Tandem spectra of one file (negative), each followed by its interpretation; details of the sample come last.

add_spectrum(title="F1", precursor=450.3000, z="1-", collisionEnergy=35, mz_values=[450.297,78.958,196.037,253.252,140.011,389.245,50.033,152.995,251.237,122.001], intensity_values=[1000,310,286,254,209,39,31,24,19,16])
The ion is C22H45NO6P-. Class: Glycerophospholipids. Confidence 1.00. tR 704 s.
Peak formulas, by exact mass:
m/z 78.958 O3P-
m/z 122.001 C2H5NO3P-
m/z 140.011 C2H7NO4P-
m/z 152.995 C3H6O5P-
m/z 196.037 C5H11NO5P-
m/z 251.237 C17H31O-
m/z 253.252 C17H33O-
m/z 389.245 C20H38O5P- (C2H7NO lost)
m/z 450.297 precursor

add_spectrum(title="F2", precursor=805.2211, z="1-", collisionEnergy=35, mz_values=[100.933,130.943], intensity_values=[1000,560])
No annotation. tR 703 s.

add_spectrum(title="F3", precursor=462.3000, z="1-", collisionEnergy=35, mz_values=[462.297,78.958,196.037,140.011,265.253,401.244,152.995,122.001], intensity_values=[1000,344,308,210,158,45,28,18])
The ion is C23H45NO6P-. Class: Glycerophospholipids. Confidence 1.00. tR 703 s.
Peak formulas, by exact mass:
m/z 78.958 O3P-
m/z 122.001 C2H5NO3P-
m/z 140.011 C2H7NO4P-
m/z 152.995 C3H6O5P-
m/z 196.037 C5H11NO5P-
m/z 265.253 C18H33O-
m/z 401.244 C21H38O5P- (C2H7NO lost)
m/z 462.297 precursor

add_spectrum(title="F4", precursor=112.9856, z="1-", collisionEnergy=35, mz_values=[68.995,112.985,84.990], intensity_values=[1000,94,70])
The ion is C2F3O2-. Confidence 0.96. tR 707 s.
Peak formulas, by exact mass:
m/z 68.995 CF3- (CO2 lost)
m/z 84.990 CF3O- (CO lost)
m/z 112.985 precursor

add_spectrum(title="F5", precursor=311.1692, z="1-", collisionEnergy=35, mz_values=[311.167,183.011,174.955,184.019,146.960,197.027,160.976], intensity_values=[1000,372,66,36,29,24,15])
Ion C17H27O3S-, likely [M-H]- of C17H28O3S; structure open. Class: Benzene and substituted derivatives. Confidence 0.99. tR 705 s.
Candidates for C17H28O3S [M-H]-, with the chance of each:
4-undecan-3-ylbenzenesulfonic acid, CCCCCCCCC(CC)c1ccc(S(=O)(=O)O)cc1 0.12
4-undecan-6-ylbenzenesulfonic acid, CCCCCC(CCCCC)c1ccc(S(=O)(=O)O)cc1 0.11
4-undecan-2-ylbenzenesulfonic acid, CCCCCCCCCC(C)c1ccc(S(=O)(=O)O)cc1 0.06
C11-LAS, CCCCCCC(CCCC)c1ccc(S(=O)(=O)O)cc1 0.05
not listed 0.66
Peak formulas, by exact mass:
m/z 183.011 C8H7O3S-
m/z 197.027 C9H9O3S-
m/z 311.167 precursor

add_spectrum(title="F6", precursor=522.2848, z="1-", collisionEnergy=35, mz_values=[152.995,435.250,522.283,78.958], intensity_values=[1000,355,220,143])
[M-H]- of LPS 18:1, C24H46NO9P; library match, given at the level the spectrum supports. The chain is known only by its carbons and double bonds. Compound class: lysophosphatidylserine. tR 706 s.
Peak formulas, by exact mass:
m/z 78.958 O3P-
m/z 152.995 C3H6O5P-
m/z 435.250 C21H40O7P- (C3H5NO2 lost)
m/z 522.283 precursor

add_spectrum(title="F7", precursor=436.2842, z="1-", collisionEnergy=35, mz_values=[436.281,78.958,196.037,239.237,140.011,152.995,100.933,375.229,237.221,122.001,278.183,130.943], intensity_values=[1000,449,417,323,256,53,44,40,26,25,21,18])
The ion is C21H43NO6P-. Class: Glycerophospholipids. Confidence 1.00. tR 705 s.
Peak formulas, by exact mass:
m/z 78.958 O3P-
m/z 122.001 C2H5NO3P-
m/z 140.011 C2H7NO4P-
m/z 152.995 C3H6O5P-
m/z 196.037 C5H11NO5P-
m/z 237.221 C16H29O-
m/z 239.237 C16H31O-
m/z 375.229 C19H36O5P- (C2H7NO lost)
m/z 436.281 precursor

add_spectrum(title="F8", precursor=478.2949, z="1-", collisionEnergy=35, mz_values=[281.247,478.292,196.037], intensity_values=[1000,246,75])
lysophosphatidylethanolamine; LPE 18:1; C23H46NO7P; [M-H]-. tR 702 s.
Peak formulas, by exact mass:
m/z 196.037 C5H11NO5P-
m/z 281.247 C18H33O2-
m/z 478.292 precursor

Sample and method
Organism or sample type: Homo sapiens
Acquired on: Thermo Fusion Tribrid Orbitrap
Treatment: before FMT-AID
Material: colon biopsy
Clinical group: ulcerative colitis
Run details: sample source: Biopsy; factor: Pre-FMT; chromatography: Reversed phase; ACQUITY UPLC CSH C18 (100 x 1 mm, 1.7 um)
Project: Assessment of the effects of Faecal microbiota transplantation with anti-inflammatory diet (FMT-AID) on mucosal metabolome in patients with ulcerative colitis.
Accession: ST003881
